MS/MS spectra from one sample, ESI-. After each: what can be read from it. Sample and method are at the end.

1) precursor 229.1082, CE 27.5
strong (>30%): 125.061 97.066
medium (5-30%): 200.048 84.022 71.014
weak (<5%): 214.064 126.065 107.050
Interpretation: Ion formula C11H17O5-; adduct and structure open. (p = 1.00).
Annotated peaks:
- 71.014 = C3H3O2-
- 97.066 = C6H9O-
- 125.061 = C7H9O2-

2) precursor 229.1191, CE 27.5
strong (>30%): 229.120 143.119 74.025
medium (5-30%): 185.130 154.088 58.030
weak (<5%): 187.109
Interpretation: Ion C10H17N2O4-, likely [M-H]- of C10H18N2O4; structure open. Likely class: Carboxylic acids and derivatives. (p = 1.00).
Annotated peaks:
- 58.030 = C2H4NO-
- 74.025 = C2H4NO2-
- 143.119 = C7H15N2O- (C3H2O3 lost)
- 154.088 = C8H12NO2- (C2H5NO2 lost)
- 185.130 = C9H17N2O2- (CO2 lost)
- 187.109 = C8H15N2O3- (C2H2O lost)
- 229.120 = C10H17N2O4- (precursor)
Candidates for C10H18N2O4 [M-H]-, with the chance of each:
- 2-[[(2S)-2-acetamido-4-methylpentanoyl]amino]acetic acid, CC(=O)NC(CC(C)C)C(=O)NCC(=O)O: 0.12
- 2-[[(2S,3S)-2-acetamido-3-methylpentanoyl]amino]acetic acid, CCC(C)C(NC(C)=O)C(=O)NCC(=O)O (in silico): 0.12
- other: 0.76

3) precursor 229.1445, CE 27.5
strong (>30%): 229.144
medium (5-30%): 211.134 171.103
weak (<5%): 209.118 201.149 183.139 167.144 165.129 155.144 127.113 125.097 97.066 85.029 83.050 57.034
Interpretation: Ion formula C12H21O4-; adduct and structure open. (p = 1.00).
Annotated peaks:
- 57.034 = C3H5O-
- 83.050 = C5H7O-
- 85.029 = C4H5O2-
- 97.066 = C6H9O-
- 125.097 = C8H13O-
- 127.113 = C8H15O-
- 155.144 = C10H19O- (C2H2O3 lost)
- 165.129 = C11H17O- (CH2O2 + H2O lost)
- 167.144 = C11H19O- (CH2O3 lost)
- 171.103 = C9H15O3- (C3H6O lost)
- 183.139 = C11H19O2- (CH2O2 lost)
- 201.149 = C11H21O3- (CO lost)
- 211.134 = C12H19O3- (H2O lost)
- 229.144 = C12H21O4- (precursor)

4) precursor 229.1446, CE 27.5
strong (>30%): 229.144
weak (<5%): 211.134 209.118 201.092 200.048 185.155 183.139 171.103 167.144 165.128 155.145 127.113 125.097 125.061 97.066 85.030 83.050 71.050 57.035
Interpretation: Ion formula C12H21O4-; adduct and structure open. (p = 1.00).
Annotated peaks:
- 57.035 = C3H5O-
- 71.050 = C4H7O-
- 83.050 = C5H7O-
- 85.030 = C4H5O2-
- 97.066 = C6H9O-
- 125.061 = C7H9O2-
- 125.097 = C8H13O-
- 127.113 = C8H15O-
- 155.145 = C10H19O- (C2H2O3 lost)
- 165.128 = C11H17O- (CH2O2 + H2O lost)
- 167.144 = C11H19O- (CH2O3 lost)
- 171.103 = C9H15O3- (C3H6O lost)
- 183.139 = C11H19O2- (CH2O2 lost)
- 185.155 = C11H21O2- (CO2 lost)
- 211.134 = C12H19O3- (H2O lost)
- 229.144 = C12H21O4- (precursor)

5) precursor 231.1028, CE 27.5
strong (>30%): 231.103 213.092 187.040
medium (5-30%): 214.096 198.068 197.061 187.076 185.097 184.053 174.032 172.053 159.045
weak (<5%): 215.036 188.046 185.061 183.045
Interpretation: Ion formula C14H15O3-; adduct and structure open. (p = 1.00).
Annotated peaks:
- 159.045 = C10H7O2- (C4H8O lost)
- 174.032 = C10H6O3-•
- 183.045 = C12H7O2- (C2H8O lost)
- 185.097 = C13H13O- (CH2O2 lost)
- 187.040 = C11H7O3- (C3H8 lost)
- 197.061 = C13H9O2- (CH6O lost)
- 213.092 = C14H13O2- (H2O lost)
- 231.103 = C14H15O3- (precursor)

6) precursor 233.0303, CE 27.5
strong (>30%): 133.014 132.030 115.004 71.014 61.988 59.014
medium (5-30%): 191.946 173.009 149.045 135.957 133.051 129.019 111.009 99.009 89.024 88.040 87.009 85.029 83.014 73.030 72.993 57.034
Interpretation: Ion formula C8H9O8-; adduct and structure open. Likely class: Carboxylic acids and derivatives. (p = 1.00).
Annotated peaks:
- 57.034 = C3H5O-
- 59.014 = C2H3O2-
- 71.014 = C3H3O2-
- 72.993 = C2HO3-
- 73.030 = C3H5O2-
- 83.014 = C4H3O2-
- 85.029 = C4H5O2-
- 87.009 = C3H3O3-
- 89.024 = C3H5O3-
- 99.009 = C4H3O3-
- 111.009 = C5H3O3-
- 115.004 = C4H3O4-
- 129.019 = C5H5O4-
- 133.014 = C4H5O5-
- 133.051 = C5H9O4- (C3O4 lost)
- 149.045 = C5H9O5- (C3O3 lost)
- 173.009 = C6H5O6- (C2H4O2 lost)

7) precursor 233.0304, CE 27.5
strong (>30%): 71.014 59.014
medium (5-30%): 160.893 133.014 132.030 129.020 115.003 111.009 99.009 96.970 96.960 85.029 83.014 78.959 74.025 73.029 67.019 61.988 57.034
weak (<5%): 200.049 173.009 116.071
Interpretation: Ion formula C8H9O8-; adduct and structure open. (p = 0.99).
Annotated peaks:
- 57.034 = C3H5O-
- 59.014 = C2H3O2-
- 67.019 = C4H3O-
- 71.014 = C3H3O2-
- 73.029 = C3H5O2-
- 83.014 = C4H3O2-
- 85.029 = C4H5O2-
- 99.009 = C4H3O3-
- 111.009 = C5H3O3-
- 115.003 = C4H3O4-
- 129.020 = C5H5O4-
- 133.014 = C4H5O5-
- 173.009 = C6H5O6- (C2H4O2 lost)

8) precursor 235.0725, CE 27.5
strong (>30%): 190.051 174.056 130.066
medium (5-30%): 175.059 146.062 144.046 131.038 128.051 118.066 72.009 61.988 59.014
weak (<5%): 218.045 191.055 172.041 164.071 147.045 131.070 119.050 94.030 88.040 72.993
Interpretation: Ion formula C11H11N2O4-; adduct and structure open. (p = 1.00).
Annotated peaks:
- 59.014 = C2H3O2-
- 72.009 = C2H2NO2-
- 72.993 = C2HO3-
- 118.066 = C8H8N-
- 128.051 = C9H6N-
- 130.066 = C9H8N-
- 144.046 = C9H6NO- (C2H5NO3 lost)
- 146.062 = C9H8NO- (C2H3NO3 lost)
- 164.071 = C9H10NO2- (C2HNO2 lost)
- 174.056 = C10H8NO2- (CH3NO2 lost)
- 190.051 = C10H8NO3- (CH3NO lost)

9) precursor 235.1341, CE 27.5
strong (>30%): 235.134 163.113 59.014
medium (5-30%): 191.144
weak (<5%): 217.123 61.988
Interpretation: Ion C14H19O3-, likely [M-H]- of C14H20O3; structure open. (p = 0.99).
Annotated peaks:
- 59.014 = C2H3O2-
- 163.113 = C11H15O- (C3H4O2 lost)
- 191.144 = C13H19O- (CO2 lost)
- 217.123 = C14H17O2- (H2O lost)
- 235.134 = C14H19O3- (precursor)

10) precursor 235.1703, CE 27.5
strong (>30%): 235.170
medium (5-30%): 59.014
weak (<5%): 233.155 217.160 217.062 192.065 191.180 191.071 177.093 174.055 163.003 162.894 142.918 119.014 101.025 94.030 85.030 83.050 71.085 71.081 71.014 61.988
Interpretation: Ion formula C15H23O2-; adduct and structure open. Likely class: Fatty Acyls. (p = 1.00).
Annotated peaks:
- 59.014 = C2H3O2-
- 71.014 = C3H3O2-
- 83.050 = C5H7O-
- 85.030 = C4H5O2-
- 177.093 = C11H13O2- (C4H10 lost)
- 191.180 = C14H23- (CO2 lost)
- 217.160 = C15H21O- (H2O lost)
- 235.170 = C15H23O2- (precursor)

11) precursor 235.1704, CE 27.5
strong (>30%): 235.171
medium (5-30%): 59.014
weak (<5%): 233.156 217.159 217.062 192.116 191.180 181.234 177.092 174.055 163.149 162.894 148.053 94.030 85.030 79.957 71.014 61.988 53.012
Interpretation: Ion formula C15H23O2-; adduct and structure open. Likely class: Fatty Acyls. (p = 1.00).
Annotated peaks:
- 59.014 = C2H3O2-
- 71.014 = C3H3O2-
- 85.030 = C4H5O2-
- 163.149 = C12H19- (C3H4O2 lost)
- 177.092 = C11H13O2- (C4H10 lost)
- 191.180 = C14H23- (CO2 lost)
- 235.171 = C15H23O2- (precursor)

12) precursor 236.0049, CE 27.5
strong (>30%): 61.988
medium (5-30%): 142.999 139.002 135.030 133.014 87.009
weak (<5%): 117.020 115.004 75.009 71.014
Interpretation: Ion formula C6H6NO9-; adduct and structure open. (p = 0.97).
Annotated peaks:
- 87.009 = C3H3O3-
- 133.014 = C4H5O5-
- 142.999 = C5H3O5- (CH3NO4 lost)

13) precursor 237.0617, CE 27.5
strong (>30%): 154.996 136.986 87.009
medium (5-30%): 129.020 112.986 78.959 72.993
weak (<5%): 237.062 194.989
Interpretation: Ion C8H13O8-, likely [M-H]- of C8H14O8; structure open. (p = 0.91).
Annotated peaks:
- 72.993 = C2HO3-
- 87.009 = C3H3O3-
- 129.020 = C5H5O4-
- 237.062 = C8H13O8- (precursor)
Candidates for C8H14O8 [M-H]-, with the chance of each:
- O=C(O)C(=O)CC(O)C(O)C(O)C(O)CO: 0.36
- 3-Deoxy-manno-oct-2-ulosonic acid, O=C(O)C1(O)CC(O)C(O)C(C(O)CO)O1: 0.22
- other: 0.42

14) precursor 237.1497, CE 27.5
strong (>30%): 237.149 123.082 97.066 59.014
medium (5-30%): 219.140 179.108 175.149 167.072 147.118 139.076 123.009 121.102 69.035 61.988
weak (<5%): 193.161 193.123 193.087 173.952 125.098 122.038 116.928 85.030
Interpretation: Ion formula C14H21O3-; adduct and structure open. Likely class: Fatty Acyls. (p = 1.00).
Annotated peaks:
- 59.014 = C2H3O2-
- 69.035 = C4H5O-
- 85.030 = C4H5O2-
- 97.066 = C6H9O-
- 121.102 = C9H13-
- 123.082 = C8H11O-
- 139.076 = C8H11O2- (C6H10O lost)
- 147.118 = C11H15- (C3H6O3 lost)
- 167.072 = C9H11O3- (C5H10 lost)
- 175.149 = C13H19- (CH2O3 lost)
- 179.108 = C11H15O2- (C3H6O lost)
- 193.161 = C13H21O- (CO2 lost)
- 219.140 = C14H19O2- (H2O lost)
- 237.149 = C14H21O3- (precursor)

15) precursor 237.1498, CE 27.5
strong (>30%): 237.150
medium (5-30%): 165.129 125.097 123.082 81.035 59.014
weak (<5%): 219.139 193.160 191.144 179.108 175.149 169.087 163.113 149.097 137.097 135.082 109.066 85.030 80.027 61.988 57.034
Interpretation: Ion formula C14H21O3-; adduct and structure open. (p = 1.00).
Annotated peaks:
- 57.034 = C3H5O-
- 59.014 = C2H3O2-
- 80.027 = C5H4O-•
- 81.035 = C5H5O-
- 85.030 = C4H5O2-
- 123.082 = C8H11O-
- 125.097 = C8H13O-
- 137.097 = C9H13O-
- 149.097 = C10H13O- (C4H8O2 lost)
- 163.113 = C11H15O- (C3H6O2 lost)
- 165.129 = C11H17O- (C3H4O2 lost)
- 169.087 = C9H13O3- (C5H8 lost)
- 175.149 = C13H19- (CH2O3 lost)
- 179.108 = C11H15O2- (C3H6O lost)
- 191.144 = C13H19O- (CH2O2 lost)
- 193.160 = C13H21O- (CO2 lost)
- 219.139 = C14H19O2- (H2O lost)
- 237.150 = C14H21O3- (precursor)

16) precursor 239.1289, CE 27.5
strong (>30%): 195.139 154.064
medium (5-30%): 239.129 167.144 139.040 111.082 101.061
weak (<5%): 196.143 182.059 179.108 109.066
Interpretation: Ion C13H19O4-, likely [M-H]- of C13H20O4; structure open. (p = 0.99).
Annotated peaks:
- 101.061 = C5H9O2-
- 111.082 = C7H11O-
- 139.040 = C7H7O3-
- 154.064 = C8H10O3-•
- 167.144 = C11H19O- (C2O3 lost)
- 179.108 = C11H15O2- (C2H4O2 lost)
- 195.139 = C12H19O2- (CO2 lost)
- 239.129 = C13H19O4- (precursor)
Candidates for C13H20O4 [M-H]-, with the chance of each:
- CC(C)CC(=O)C1=C(O)C(CC(C)C)OC1=O: 0.07
- CC(C)(C)C(=O)C1(O)OC(=O)C=C1C(C)(C)C (in silico): 0.07
- other: 0.86

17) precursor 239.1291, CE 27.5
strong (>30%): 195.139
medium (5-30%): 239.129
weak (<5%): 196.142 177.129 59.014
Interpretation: Ion C13H19O4-, likely [M-H]- of C13H20O4; structure open. (p = 0.98).
Annotated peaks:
- 195.139 = C12H19O2- (CO2 lost)
- 239.129 = C13H19O4- (precursor)

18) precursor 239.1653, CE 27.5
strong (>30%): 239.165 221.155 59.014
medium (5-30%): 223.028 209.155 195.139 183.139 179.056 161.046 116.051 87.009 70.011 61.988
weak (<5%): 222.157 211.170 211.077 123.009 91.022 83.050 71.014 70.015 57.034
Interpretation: Ion formula C14H23O3-; adduct and structure open. (p = 1.00).
Annotated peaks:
- 59.014 = C2H3O2-
- 87.009 = C3H3O3-
- 183.139 = C11H19O2- (C3H4O lost)
- 195.139 = C12H19O2- (C2H4O lost)
- 209.155 = C13H21O2- (CH2O lost)
- 211.170 = C13H23O2- (CO lost)
- 221.155 = C14H21O2- (H2O lost)
- 239.165 = C14H23O3- (precursor)

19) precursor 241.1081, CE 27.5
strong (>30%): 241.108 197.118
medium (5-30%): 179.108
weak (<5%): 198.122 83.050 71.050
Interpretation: Ion C12H17O5-, likely [M-H]- of C12H18O5; structure open. (p = 1.00).
Annotated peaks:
- 71.050 = C4H7O-
- 83.050 = C5H7O-
- 179.108 = C11H15O2- (CH2O3 lost)
- 197.118 = C11H17O3- (CO2 lost)
- 241.108 = C12H17O5- (precursor)

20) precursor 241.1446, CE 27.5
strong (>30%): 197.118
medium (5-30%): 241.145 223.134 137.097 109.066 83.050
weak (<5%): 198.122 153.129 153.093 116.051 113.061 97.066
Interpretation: Ion C13H21O4-, likely [M-H]- of C13H22O4; structure open. (p = 0.95).
Annotated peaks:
- 83.050 = C5H7O-
- 97.066 = C6H9O-
- 109.066 = C7H9O-
- 113.061 = C6H9O2-
- 137.097 = C9H13O-
- 153.093 = C9H13O2- (C4H8O2 lost)
- 153.129 = C10H17O- (C3H4O3 lost)
- 197.118 = C11H17O3- (C2H4O lost)
- 223.134 = C13H19O3- (H2O lost)
- 241.145 = C13H21O4- (precursor)

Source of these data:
Study organism: Raphanus sativus
Instrument: Q Exactive
Data set: Reference metabolome of Raphanus sativus, several tissues, redundant spectra removed
